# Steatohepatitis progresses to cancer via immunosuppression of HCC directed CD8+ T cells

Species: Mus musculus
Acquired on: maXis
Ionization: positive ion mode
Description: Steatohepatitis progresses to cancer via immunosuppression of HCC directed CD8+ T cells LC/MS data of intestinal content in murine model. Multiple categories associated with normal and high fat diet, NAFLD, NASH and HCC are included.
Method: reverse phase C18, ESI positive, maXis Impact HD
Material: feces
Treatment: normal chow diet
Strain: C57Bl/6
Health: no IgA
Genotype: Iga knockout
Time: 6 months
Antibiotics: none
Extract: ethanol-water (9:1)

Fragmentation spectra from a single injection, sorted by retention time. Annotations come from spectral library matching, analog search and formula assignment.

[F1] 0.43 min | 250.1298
strong (>30%): 136.0600 [C4H10NO4+ loss of C6H10O2] 186.1129 [C9H16NO3+ loss of CH2O2 + H2O] 232.1186 [C10H18NO5+ loss of H2O] 250.1292 [C10H20NO6+ precursor]
medium (5-30%): 114.0961 118.0846 132.1039 137.0466 138.0542 [C7H8NO2+ loss of C3H12O4] 168.1000 174.9896 187.1184 204.0862 [C8H14NO5+ loss of C2H6O] 204.1210 214.1089 [C10H16NO4+ loss of 2 H2O] 233.1221
weak (<5%): 86.0967 [C5H12N+ loss of C5H8O6] 144.0640
Annotation?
C10H20NO6+; most likely C10H19NO6 as [M+H]+. No structure assigned. (p = 0.93).
Candidates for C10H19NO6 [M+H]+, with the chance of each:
  CC(C)C(NCC(=O)C(O)C(O)CO)C(=O)O: 0.23
  O=C(O)C1CCCN1CC(O)C(O)C(O)CO: 0.09
  Conagenin, CC(O)C(C)C(O)C(=O)NC(C)(CO)C(=O)O: 0.04
  other: 0.64

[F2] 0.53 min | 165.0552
strong (>30%): 123.0436 [C7H7O2+ loss of C2H2O] 165.0544 [C9H9O3+ precursor]
medium (5-30%): 86.0903 95.0456 105.0204 119.0466 124.0466 125.0282 125.9853 147.0447 [C9H7O2+ loss of H2O] 149.0438
weak (<5%): 84.9583 126.0182 128.0179 131.0724 139.9982 146.0781 147.0875
Identity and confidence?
Ion formula C9H9O3+; adduct and structure open. (p = 1.00)

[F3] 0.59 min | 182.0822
strong (>30%): 136.0761 [C8H10NO+ loss of CH2O2] 165.0551 [C9H9O3+ loss of NH3] 182.0819 [C9H12NO3+ precursor]
medium (5-30%): 119.0497 [C8H7O+ loss of CH5NO2] 123.0441 [C7H7O2+ loss of C2H5NO] 147.0448 [C9H7O2+ loss of H2O + NH3] 166.0585
weak (<5%): 91.0526 120.0537 137.0622 137.0797 141.9581 159.9699
What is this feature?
Putatively Tyrosine (C9H11NO3, [M+H]+): NC(Cc1ccc(O)cc1)C(=O)O

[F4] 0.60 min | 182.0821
strong (>30%): 136.0756 [C8H10NO+ loss of CH2O2] 165.0551 [C9H9O3+ loss of NH3] 182.0819 [C9H12NO3+ precursor]
medium (5-30%): 119.0488 [C8H7O+ loss of CH5NO2] 123.0441 [C7H7O2+ loss of C2H5NO] 137.0793 147.0458 166.0574
weak (<5%): 141.9597 159.9692
Annotation?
[M+H]+ of Tyrosine (C9H11NO3); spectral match. NC(Cc1ccc(O)cc1)C(=O)O Regioisomers cannot be ruled out by MS2.

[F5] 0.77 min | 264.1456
strong (>30%): 200.1294 [C10H18NO3+ loss of CH2O2 + H2O] 246.1347 [C11H20NO5+ loss of H2O] 264.1447 [C11H22NO6+ precursor]
medium (5-30%): 131.0574 182.1178 [C10H16NO2+ loss of CH6O4] 201.1326 218.1396 [C10H20NO4+ loss of CH2O2] 228.1243 [C11H18NO4+ loss of 2 H2O] 247.1391
weak (<5%): 86.0962 [C5H12N+ loss of C6H10O6] 128.1082 [C7H14NO+ loss of C4H8O5] 132.1028 [C6H14NO2+ loss of C5H8O4] 144.1024 [C7H14NO2+ loss of C4H8O4] 229.1287
Identity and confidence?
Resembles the [M+H]+ spectrum of a known compound (CC(C)CC(NC(C=O)C(O)C(O)C(O)CO)C(=O)O, m/z 294.1547); the precursor differs by -CH2O. (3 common, 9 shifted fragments) Formula C11H21NO6, [M+H]+. The scaffold is a hypothesis.

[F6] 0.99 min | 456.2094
strong (>30%): 276.1447 438.1991 [C21H22F2N9+ loss of H2O] 456.2081 [C21H24F2N9O+ precursor]
medium (5-30%): 137.0459 [C5H5N4O+] 164.1067 166.0853 190.1421 210.1175 [C6H14F2N5O+] 212.1271 230.1428 [C9H17FN5O+] 248.1553 [C14H19FN3+] 258.1342 277.1508 438.1429 439.2034 440.1860 453.1852 453.2068
Annotation?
Best formula C21H23F2N9O as [M+H]+; not identified further.

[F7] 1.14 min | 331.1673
strong (>30%): 120.0812 [C8H10N+] 166.0867 [C9H12NO2+ loss of C9H11NO2]
medium (5-30%): 130.0496 [C5H8NO3+] 131.0475 147.0764 [C5H11N2O3+ loss of C13H12O] 152.0715 [C8H10NO2+ loss of C10H13NO2] 167.0888 169.1800 173.1300 201.1218 233.1128 240.1343 291.0717
weak (<5%): 168.1018 [C9H14NO2+ loss of C9H9NO2] 195.0619 217.1196 [C9H17N2O4+ loss of C9H6] 293.1216 295.0840
What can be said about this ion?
Ion formula C18H23N2O4+; adduct and structure open. (p = 0.92)

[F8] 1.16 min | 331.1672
strong (>30%): 120.0807 [C8H10N+] 166.0868 [C9H12NO2+ loss of C9H11NO2]
medium (5-30%): 86.0961 [C5H12N+] 121.0863 137.0449 149.0580 156.0801 [C11H10N+ loss of C7H13NO4] 173.1300 185.1320 [C14H17+ loss of C4H6N2O4] 201.1265 204.0876 214.1210 272.1093 329.1128 329.2419
weak (<5%): 169.0973 [C8H13N2O2+ loss of C10H10O2] 234.9965 295.0810
What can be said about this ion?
Ion formula C18H23N2O4+; adduct and structure open. (p = 0.95)

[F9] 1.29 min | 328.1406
strong (>30%): 120.0802 [C8H10N+] 264.1238 [C14H18NO4+ loss of CH2O2 + H2O] 310.1305 [C15H20NO6+ loss of H2O]
medium (5-30%): 95.0849 [C7H11+] 132.0790 149.0591 [C9H9O2+ loss of C6H13NO5] 161.0697 162.0910 [C10H12NO+ loss of C5H10O6] 166.0854 167.0883 263.2411 265.1086 [C14H17O5+ loss of CH5NO2] 265.2533 292.1163 293.1237 311.1372 [C15H21NO6+•] 311.2987 328.1438
Best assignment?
C15H22NO7+; most likely C15H21NO7 as [M+H]+. No structure assigned. (p = 0.94)

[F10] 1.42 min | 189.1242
strong (>30%): 132.1011 143.1177 [C7H15N2O+ loss of CH2O2] 189.1240 [C8H17N2O3+ precursor]
medium (5-30%): 86.0962 [C5H12N+ loss of C3H5NO3] 133.1058 171.1145
weak (<5%): 75.0529 84.9594 86.0618 115.0873 118.0821 120.0853 145.0997 145.1275 159.9765 171.9326 172.0933 172.1207
Annotation?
Neutral formula C8H16N2O3 ([M+H]+); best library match Gly-Leu, SMILES CC(C)CC(NC(=O)CN)C(=O)O. Regioisomers cannot be ruled out by MS2.

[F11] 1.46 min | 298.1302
strong (>30%): 234.1109 262.1071 [C14H16NO4+ loss of 2 H2O] 280.1185 [C14H18NO5+ loss of H2O] 281.1222
medium (5-30%): 87.0354 120.0817 [C8H10N+ loss of C6H10O6] 126.0535 131.0565 132.0842 136.0734 137.0351 144.0838 174.0925 [C11H12NO+ loss of C3H8O5] 193.1034 264.1269 277.0584 282.1219 298.1292 [C14H20NO6+ precursor]
Annotation?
Ion formula C14H20NO6+; adduct and structure open. (p = 0.91)

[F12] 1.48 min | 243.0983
strong (>30%): 127.0494 [C5H7N2O2+ loss of C5H8O3]
medium (5-30%): 86.0971 [C5H12N+ loss of C5H3NO5] 99.0440 [C5H7O2+ loss of C5H8N2O3] 117.0531 122.0042 147.1105 155.9732 173.9867 197.1313 206.0435 212.1071 218.9868
weak (<5%): 95.0117 148.0741 189.0251 212.1307 227.1070 232.0597
Which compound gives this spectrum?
Ion formula C10H15N2O5+; adduct and structure open. (p = 0.98).
Candidates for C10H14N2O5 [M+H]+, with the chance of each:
  Thymidine, Cc1cn(C2CC(O)C(CO)O2)c(=O)[nH]c1=O: 0.35
  Cc1cn(C2OCC(O)C2CO)c(=O)nc1O: 0.06
  other: 0.59

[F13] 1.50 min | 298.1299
strong (>30%): 262.1079 [C14H16NO4+ loss of 2 H2O] 280.1181 [C14H18NO5+ loss of H2O] 298.1264 [C14H20NO6+ precursor]
medium (5-30%): 120.0801 [C8H10N+ loss of C6H10O6] 131.0577 132.0813 [C9H10N+ loss of C5H10O6] 156.0808 [C11H10N+ loss of C3H10O6] 162.0913 [C10H12NO+ loss of C4H8O5] 216.1014 [C13H14NO2+ loss of CH6O4] 220.0997 234.1134 [C13H16NO3+ loss of CH2O2 + H2O] 235.1173 252.1245 [C13H18NO4+ loss of CH2O2] 253.1297 263.1147 [C14H17NO4+•] 263.1434 281.1211 287.1674
What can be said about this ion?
Ion formula C14H20NO6+; adduct and structure open. (p = 0.99)

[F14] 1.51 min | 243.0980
strong (>30%): 127.0504 [C5H7N2O2+ loss of C5H8O3]
medium (5-30%): 83.0578 86.0973 [C5H12N+ loss of C5H3NO5] 112.0554 117.0533 132.0828 152.0790 153.0580 155.9759 164.0473 175.1173 180.0710 182.1164 197.1285 219.1415 224.0849 234.1138 235.0673
Which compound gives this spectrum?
Ion formula C10H15N2O5+; adduct and structure open. (p = 0.98).
Candidates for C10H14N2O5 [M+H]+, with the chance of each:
  Thymidine, Cc1cn(C2CC(O)C(CO)O2)c(=O)[nH]c1=O: 0.26
  Cc1cn(C2OCC(O)C2CO)c(=O)nc1O: 0.05
  other: 0.69

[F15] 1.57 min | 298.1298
strong (>30%): 234.1132 [C13H16NO3+ loss of CH2O2 + H2O] 280.1198 [C14H18NO5+ loss of H2O] 298.1292 [C14H20NO6+ precursor]
medium (5-30%): 120.0813 [C8H10N+ loss of C6H10O6] 131.0565 235.1167 252.1219 262.1084 [C14H16NO4+ loss of 2 H2O] 281.1227
weak (<5%): 132.0817 144.0833 156.0830 166.0787 178.0884 198.0920 216.1022 [C13H14NO2+ loss of CH6O4] 244.0964 263.1150
What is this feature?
C14H20NO6+; most likely C14H19NO6 as [M+H]+. No structure assigned. (p = 0.94).
Candidates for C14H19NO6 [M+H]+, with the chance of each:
  O=C(O)C(Cc1ccccc1)NCC1(O)OCC(O)C1O: 0.24
  O=C(O)C(Cc1ccccc1)NCC(=O)C(O)C(O)CO: 0.19
  other: 0.57

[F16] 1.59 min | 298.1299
strong (>30%): 280.1194 [C14H18NO5+ loss of H2O]
medium (5-30%): 120.0805 [C8H10N+ loss of C6H10O6] 166.0873 [C9H12NO2+ loss of C5H8O4] 216.1012 [C13H14NO2+ loss of CH6O4] 234.1137 [C13H16NO3+ loss of CH2O2 + H2O] 252.1238 [C13H18NO4+ loss of CH2O2] 262.1089 [C14H16NO4+ loss of 2 H2O] 281.1214 298.1294 [C14H20NO6+ precursor]
weak (<5%): 121.0833 130.0661 [C9H8N+ loss of C5H12O6] 131.0545 132.0802 [C9H10N+ loss of C5H10O6] 144.0820 152.0558 156.0804 [C11H10N+ loss of C3H10O6] 235.1165
What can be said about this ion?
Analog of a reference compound (O=CC(NC(Cc1ccccc1)C(=O)O)C(O)C(O)C(O)CO); mass difference -30.0106, -CH2O. (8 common, 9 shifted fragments) Ion C14H20NO6+, neutral C14H19NO6. The formula is firmer than the structure.

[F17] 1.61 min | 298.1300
strong (>30%): 280.1190 [C14H18NO5+ loss of H2O]
medium (5-30%): 120.0809 [C8H10N+ loss of C6H10O6] 132.0815 [C9H10N+ loss of C5H10O6] 234.1144 252.1260 262.1082 [C14H16NO4+ loss of 2 H2O] 281.1240 298.1295 [C14H20NO6+ precursor]
weak (<5%): 121.0813 130.0667 131.0562 144.0801 [C10H10N+ loss of C4H10O6] 156.0808 166.0748 178.0847 216.1028 235.1159 263.1130
Which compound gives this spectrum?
C14H20NO6+; most likely C14H19NO6 as [M+H]+. No structure assigned. (p = 0.95).
Candidates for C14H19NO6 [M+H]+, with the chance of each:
  O=C(O)C(Cc1ccccc1)NCC1(O)OCC(O)C1O: 0.24
  O=C(O)C(Cc1ccccc1)NCC(=O)C(O)C(O)CO: 0.19
  other: 0.57

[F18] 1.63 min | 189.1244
strong (>30%): 132.1010 143.1179 [C7H15N2O+ loss of CH2O2] 189.1238 [C8H17N2O3+ precursor]
medium (5-30%): 84.0780 86.0956 [C5H12N+ loss of C3H5NO3] 87.1020 115.0654 117.0547 [C5H9O3+ loss of C3H8N2] 119.8990 120.0819 127.9761 130.0872 [C6H12NO2+ loss of C2H5NO] 144.1102 147.1159 168.0818 170.0308 171.1157 178.0320
What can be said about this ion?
C8H17N2O3+; most likely C8H16N2O3 as [M+H]+. No structure assigned. (p = 0.97).
Candidates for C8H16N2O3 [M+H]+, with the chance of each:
  Gly-Leu, CC(C)CC(NC(=O)CN)C(=O)O: 0.26
  Gly-Ile, CCC(C)C(NC(=O)CN)C(=O)O: 0.09
  other: 0.65

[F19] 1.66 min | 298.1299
strong (>30%): 280.1194 [C14H18NO5+ loss of H2O]
medium (5-30%): 120.0811 [C8H10N+ loss of C6H10O6] 131.0573 132.0815 [C9H10N+ loss of C5H10O6] 234.1139 [C13H16NO3+ loss of CH2O2 + H2O] 235.1185 252.1241 [C13H18NO4+ loss of CH2O2] 262.1090 [C14H16NO4+ loss of 2 H2O] 281.1236 298.1300 [C14H20NO6+ precursor]
weak (<5%): 130.0648 144.0813 152.0580 166.0880 216.1035 263.1109 282.1218
What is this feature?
C14H20NO6+; most likely C14H19NO6 as [M+H]+. No structure assigned. (p = 0.95).
Candidates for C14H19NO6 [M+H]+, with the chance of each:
  O=C(O)C(Cc1ccccc1)NCC1(O)OCC(O)C1O: 0.24
  O=C(O)C(Cc1ccccc1)NCC(=O)C(O)C(O)CO: 0.19
  other: 0.57

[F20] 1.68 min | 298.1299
strong (>30%): 280.1194 [C14H18NO5+ loss of H2O]
medium (5-30%): 120.0808 [C8H10N+ loss of C6H10O6] 131.0574 132.0809 [C9H10N+ loss of C5H10O6] 234.1134 [C13H16NO3+ loss of CH2O2 + H2O] 262.1090 [C14H16NO4+ loss of 2 H2O] 281.1225 298.1299 [C14H20NO6+ precursor]
weak (<5%): 130.0659 144.0806 156.0807 166.0835 216.1031 235.1157 252.1241 [C13H18NO4+ loss of CH2O2] 263.1126 282.1247
Annotation?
C14H20NO6+; most likely C14H19NO6 as [M+H]+. No structure assigned. (p = 0.95).
Candidates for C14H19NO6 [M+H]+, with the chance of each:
  O=C(O)C(Cc1ccccc1)NCC1(O)OCC(O)C1O: 0.24
  O=C(O)C(Cc1ccccc1)NCC(=O)C(O)C(O)CO: 0.19
  other: 0.57

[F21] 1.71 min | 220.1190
strong (>30%): 220.1189 [C9H18NO5+ precursor]
medium (5-30%): 90.0540 184.0986 202.1081 [C9H16NO4+ loss of H2O]
weak (<5%): 84.0776 85.0638 86.0958 100.0378 103.0751 [C5H11O2+ loss of C4H7NO3] 116.0326 120.0806 124.0754 [C7H10NO+ loss of C2H8O4] 136.0762 142.0875 [C7H12NO2+ loss of C2H6O3] 173.1273 185.1009 202.0676 203.1125
Which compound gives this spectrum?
C9H17NO5, seen as [M+H]+. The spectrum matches pantothenic acid, C(=O)(NCCC(=O)O)C(O)C(C)(C)CO (MSI level 2). Isomers are not excluded.

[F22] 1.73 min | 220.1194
strong (>30%): 220.1190 [C9H18NO5+ precursor]
medium (5-30%): 90.0543 [C3H8NO2+ loss of C6H10O3] 184.0988 202.1084 [C9H16NO4+ loss of H2O]
weak (<5%): 85.0630 86.0938 95.0485 [C6H7O+ loss of C3H11NO4] 98.0239 [C4H4NO2+ loss of C5H14O3] 103.0757 [C5H11O2+ loss of C4H7NO3] 116.0348 [C4H6NO3+ loss of C5H12O2] 120.0814 124.0766 [C7H10NO+ loss of C2H8O4] 142.0883 158.0964 173.1300 176.1085 201.1267 203.1156
Annotation?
[M+H]+, C9H17NO5, CC(C)(CO)C(O)C(=O)NCCC(=O)O, pantothenic acid [level 2]

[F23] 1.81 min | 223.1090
strong (>30%): 120.0810 [C8H10N+ phenylalanine immonium] 166.0868 [C9H12NO2+ loss of C2H3NO] 177.1031 [C10H13N2O+ loss of CH2O2] 223.1078 [C11H15N2O3+ precursor]
medium (5-30%): 86.0952 167.0888 178.1047
weak (<5%): 84.0805 121.0871 129.1024 134.0618 143.1168 147.1135 149.0627 179.1155 201.1272 205.0964 [C11H13N2O2+ loss of H2O]
Identity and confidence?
C11H14N2O3, seen as [M+H]+. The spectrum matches Glycyl-L-phenylalanine, NCC(=O)NC(Cc1ccccc1)C(=O)O (MSI level 2).

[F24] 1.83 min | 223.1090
strong (>30%): 120.0803 [C8H10N+ phenylalanine immonium] 166.0866 [C9H12NO2+ loss of C2H3NO] 177.1035 [C10H13N2O+ loss of CH2O2] 223.1082 [C11H15N2O3+ precursor]
medium (5-30%): 86.0944 134.0594 143.1199 167.0928
weak (<5%): 116.0698 121.0862 129.1003 130.0883 146.0634 175.1217 178.1076 179.1179 204.0720 215.1259
Annotation?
Level 2: Glycyl-L-phenylalanine | C11H14N2O3 | [M+H]+ | NCC(=O)NC(Cc1ccccc1)C(=O)O No standard was run, so an isomer is possible.

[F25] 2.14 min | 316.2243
strong (>30%): 86.0947 116.0705 [C5H10NO2+] 171.1496 [C9H19N2O+ loss of C6H11NO3] 173.1286 [C8H17N2O2+ loss of C7H13NO2] 199.1448 [C10H19N2O2+ loss of C5H11NO2] 316.2218 [C15H30N3O4+ precursor]
medium (5-30%): 172.1530 199.1812 [C11H23N2O+ loss of C4H7NO3] 200.1468 201.0569 201.1257 [C12H15N3+•] 217.1577 227.1774 277.1304 314.1530
weak (<5%): 203.1422 220.1034 307.6751
Identity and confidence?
C15H30N3O4+; most likely C15H29N3O4 as [M+H]+. No structure assigned. (p = 0.95)

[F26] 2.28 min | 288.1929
strong (>30%): 129.1024 [C6H13N2O+ loss of C7H13NO3] 157.0971 [C7H13N2O2+ loss of C6H13NO2]
medium (5-30%): 86.0950 116.0716 [C5H10NO2+ loss of C8H16N2O2] 132.1018 [C6H14NO2+ loss of C7H12N2O2] 143.1156 156.0800 171.1147 186.0898 286.1453 288.1898 [C13H26N3O4+ precursor]
weak (<5%): 84.0426 130.1244 132.0806 158.0961 [C11H12N+ loss of C2H14N2O4] 243.1722 263.1560 270.1532
Annotation?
C13H26N3O4+; most likely C13H25N3O4 as [M+H]+. No structure assigned. (p = 0.94)

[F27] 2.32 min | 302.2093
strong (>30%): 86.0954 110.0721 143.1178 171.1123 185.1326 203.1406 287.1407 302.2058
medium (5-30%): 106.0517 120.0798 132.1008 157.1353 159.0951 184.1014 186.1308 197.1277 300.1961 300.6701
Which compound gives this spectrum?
Unassigned.

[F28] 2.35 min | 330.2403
strong (>30%): 86.0951 136.0758 [C8H10NO+ loss of C8H22N2O3] 185.1659 [C10H21N2O+ loss of C6H11NO3] 213.1610 [C11H21N2O2+ loss of C5H11NO2] 330.2381 [C16H32N3O4+ precursor]
medium (5-30%): 116.0698 130.0873 [C6H12NO2+] 173.1288 [C8H17N2O2+ loss of C8H15NO2] 186.1644 201.1203 214.1685 215.1390 [C10H19N2O3+ loss of C6H13NO] 229.1569 [C14H19N3+•] 231.1701 [C11H23N2O3+ loss of C5H9NO] 233.1543 [C15H21O2+ loss of CH11N3O2] 297.1179 328.1662 328.2171
Best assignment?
C16H32N3O4+; most likely C16H31N3O4 as [M+H]+. No structure assigned. (p = 0.94).
Candidates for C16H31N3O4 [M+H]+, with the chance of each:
  Ile-Val-Val, CCC(C)C(N)C(=O)NC(C(=O)NC(C(=O)O)C(C)C)C(C)C: 0.08
  Leu-Val-Val, CC(C)CC(N)C(=O)NC(C(=O)NC(C(=O)O)C(C)C)C(C)C: 0.06
  other: 0.86

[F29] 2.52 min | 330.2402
strong (>30%): 171.1494 [C9H19N2O+ loss of C7H13NO3] 199.1450 [C10H19N2O2+ loss of C6H13NO2]
medium (5-30%): 86.0958 [C5H12N+] 132.1002 173.1290 [C8H17N2O2+ loss of C8H15NO2] 185.1669 200.1492 201.1242 [C9H17N2O3+ loss of C7H15NO] 213.1598 [C11H21N2O2+ loss of C5H11NO2] 231.1733 [C14H21N3+•] 330.2409 [C16H32N3O4+ precursor]
weak (<5%): 84.0809 120.0814 [C8H10N+] 129.1038 199.1819 312.2298 328.1172 328.1802
Annotation?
C16H32N3O4+; most likely C16H31N3O4 as [M+H]+. No structure assigned. (p = 0.98).
Candidates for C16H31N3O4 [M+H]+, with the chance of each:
  Val-Val-Ile, CCC(C)C(NC(=O)C(NC(=O)C(N)C(C)C)C(C)C)C(=O)O: 0.16
  Val-Val-Leu, CC(C)CC(NC(=O)C(NC(=O)C(N)C(C)C)C(C)C)C(=O)O: 0.12
  other: 0.72
